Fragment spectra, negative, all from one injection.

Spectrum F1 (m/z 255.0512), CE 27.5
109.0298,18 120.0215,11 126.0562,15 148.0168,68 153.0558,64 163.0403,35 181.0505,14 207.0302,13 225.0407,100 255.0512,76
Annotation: Likely formula C11H12O7 ([M-H]-, ion C11H11O7-).
Peaks: 255.0512 C11H11O7- (precursor); 225.0407 C10H9O6- (loss of CH2O); 207.0302 C10H7O5- (loss of CH4O2); 181.0505 C9H9O4- (loss of C2H2O3); 163.0403 C9H7O3- (loss of C2H4O4); 153.0558 C8H9O3-; 120.0215 C7H4O2-•; 109.0298 C6H5O2-

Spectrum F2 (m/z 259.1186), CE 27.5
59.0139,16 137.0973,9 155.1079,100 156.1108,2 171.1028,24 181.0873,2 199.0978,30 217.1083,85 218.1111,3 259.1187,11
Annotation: Composition C12H19O6-; not identified further.
Peaks: 259.1187 C12H19O6- (precursor); 217.1083 C10H17O5- (loss of C2H2O); 199.0978 C10H15O4- (loss of C2H4O2); 171.1028 C9H15O3- (loss of C3H4O3); 155.1079 C9H15O2-; 137.0973 C9H13O-; 59.0139 C2H3O2-

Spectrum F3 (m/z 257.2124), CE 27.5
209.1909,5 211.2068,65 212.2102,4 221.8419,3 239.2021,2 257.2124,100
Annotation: Composition C15H29O3-; not identified further.
Peaks: 257.2124 C15H29O3- (precursor); 211.2068 C14H27O- (loss of CH2O2); 209.1909 C14H25O- (loss of CH4O2)

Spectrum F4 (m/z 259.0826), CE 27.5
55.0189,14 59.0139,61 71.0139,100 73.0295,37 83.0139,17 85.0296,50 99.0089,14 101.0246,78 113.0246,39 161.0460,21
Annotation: Likely formula C11H16O7 ([M-H]-, ion C11H15O7-).
Chance of each structure for C11H16O7 [M-H]-: beta-Furfuryl-beta-glucoside, OCC1OC(OCc2ccoc2)C(O)C(O)C1O (0.24); not listed (0.76)
Peaks: 161.0460 C6H9O5- (loss of C5H6O2); 113.0246 C5H5O3-; 101.0246 C4H5O3-; 99.0089 C4H3O3-; 85.0296 C4H5O2-; 83.0139 C4H3O2-; 73.0295 C3H5O2-; 71.0139 C3H3O2-; 59.0139 C2H3O2-; 55.0189 C3H3O-

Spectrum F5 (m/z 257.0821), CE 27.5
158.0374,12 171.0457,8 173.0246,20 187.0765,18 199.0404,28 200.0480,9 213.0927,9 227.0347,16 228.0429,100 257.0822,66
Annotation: Likely formula C15H14O4 ([M-H]-, ion C15H13O4-).
Chance of each structure for C15H14O4 [M-H]-: 1-propyldibenzo-p-dioxin-2,3-diol, CCCc1c(O)c(O)cc2c1Oc1ccccc1O2 (0.06); CC1OC2=C(C(=O)C(=O)c3cc(O)ccc32)C1(C)C (0.04); not listed (0.90)
Peaks: 257.0822 C15H13O4- (precursor); 228.0429 C13H8O4-•; 227.0347 C13H7O4- (loss of C2H6); 213.0927 C14H13O2- (loss of CO2); 199.0404 C12H7O3- (loss of C3H6O); 187.0765 C12H11O2- (loss of C3H2O2); 171.0457 C11H7O2- (loss of C4H6O2); 158.0374 C10H6O2-•

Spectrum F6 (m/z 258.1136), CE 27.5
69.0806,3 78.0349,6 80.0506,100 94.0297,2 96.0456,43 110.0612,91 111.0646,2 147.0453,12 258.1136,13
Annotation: Likely formula C15H17NO3 ([M-H]-, ion C15H16NO3-).
Peaks: 258.1136 C15H16NO3- (precursor); 147.0453 C9H7O2-; 110.0612 C6H8NO-; 96.0456 C5H6NO-; 80.0506 C5H6N-; 78.0349 C5H4N-

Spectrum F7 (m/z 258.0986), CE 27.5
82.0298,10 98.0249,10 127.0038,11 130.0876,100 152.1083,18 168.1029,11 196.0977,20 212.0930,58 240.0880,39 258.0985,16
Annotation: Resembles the [M-H]- spectrum of 2-(3-carboxypropanoylamino)-3-methylpentanoic acid (CCC(C)C(N=C(O)CCC(=O)O)C(=O)O, m/z 230.1034); the precursor differs by +CO. 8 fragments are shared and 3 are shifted. Ion C11H16NO6-, neutral C11H17NO6. Treat the relationship as a lead only.
Peaks: 258.0985 C11H16NO6- (precursor); 240.0880 C11H14NO5- (loss of H2O); 212.0930 C10H14NO4- (loss of CH2O2); 196.0977 C10H14NO3- (loss of CH2O3); 168.1029 C9H14NO2- (loss of C2H2O4); 130.0876 C6H12NO2-; 127.0038 C5H3O4-; 98.0249 C4H4NO2-; 82.0298 C4H4NO-

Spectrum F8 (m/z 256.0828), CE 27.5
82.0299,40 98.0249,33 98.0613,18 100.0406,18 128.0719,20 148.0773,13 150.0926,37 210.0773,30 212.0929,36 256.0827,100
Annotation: Composition C11H14NO6-; not identified further.
Peaks: 256.0827 C11H14NO6- (precursor); 212.0929 C10H14NO4- (loss of CO2); 210.0773 C10H12NO4- (loss of CH2O2); 150.0926 C9H12NO-; 148.0773 C9H10NO-; 128.0719 C6H10NO2-; 100.0406 C4H6NO2-; 98.0613 C5H8NO-; 98.0249 C4H4NO2-; 82.0299 C4H4NO-

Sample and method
Study organism: Lygodium japonicum
Instrument: Q Exactive
Dataset: Reference metabolome of Lygodium japonicum, several tissues, redundant spectra removed
